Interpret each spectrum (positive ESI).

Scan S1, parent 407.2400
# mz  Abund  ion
60.0797  8  C3H10N+
85.0283  11  C4H5O2+
144.0638  3
145.0515  5
204.1232  100  C9H18NO4+
205.1270  14
Best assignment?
Composition C18H35N2O8+; not identified further. It comes off at 117 s.

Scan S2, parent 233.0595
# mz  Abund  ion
58.9939  16  C2H3S+
76.0209  100  C2H6NS+
78.0199  7
84.0435  30  C4H6NO+
85.0467  6
124.0190  5
130.0496  6  C5H8NO3+
187.0487  5
215.0477  5  C8H11N2O3S+ (H2O lost)
233.0569  5  precursor
Best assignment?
Composition C8H13N2O4S+; not identified further. Class: Carboxylic acids and derivatives. It comes off at 121 s.
Possible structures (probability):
- gamma-Glutamylcysteine, NC(CCC(=O)NC(CS)C(=O)O)C(=O)O as [M+H-H2O]+ (30%)
- PyroGlu-Cys, O=C1CCC(C(=O)NC(CS)C(=O)O)N1 as [M+H]+ (5%)
- not listed (65%)

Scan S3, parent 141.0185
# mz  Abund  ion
51.0214  7
69.0359  4
95.0130  85  C5H3O2+ (CH2O2 lost)
96.0128  2
97.0303  6
113.0223  16  C5H5O3+ (CO lost)
114.0261  6
141.0186  100  precursor
What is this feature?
Composition C6H5O4+; not identified further. Possibly formed in the source. It comes off at 93 s.

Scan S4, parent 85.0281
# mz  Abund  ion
54.0408  1
57.0330  33  C3H5O+ (CO lost)
58.9944  5
69.0320  1
72.0023  16
85.0275  100  precursor
Identity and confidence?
Composition C4H5O2+; not identified further. Possibly formed in the source. It comes off at 117 s.

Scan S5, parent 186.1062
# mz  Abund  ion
60.0801  67  C3H10N+
68.0489  23  C4H6N+
70.0652  36  C4H8N+
84.0802  11  C5H10N+
127.0329  100  C5H7N2S+ (C3H9N lost)
127.0883  6
128.0335  12
129.0254  7
171.0718  7
186.1050  62  precursor
What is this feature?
Composition C8H16N3S+; not identified further. Possibly formed in the source. It comes off at 89 s.

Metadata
Sample origin: Homo sapiens
MS platform: 6545 Q-TOF LC/MS
Preparation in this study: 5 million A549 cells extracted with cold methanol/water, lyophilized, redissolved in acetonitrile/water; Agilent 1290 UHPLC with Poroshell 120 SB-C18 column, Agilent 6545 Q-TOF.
Sample: strain: A549; material: lung cancer cell lysate
Title: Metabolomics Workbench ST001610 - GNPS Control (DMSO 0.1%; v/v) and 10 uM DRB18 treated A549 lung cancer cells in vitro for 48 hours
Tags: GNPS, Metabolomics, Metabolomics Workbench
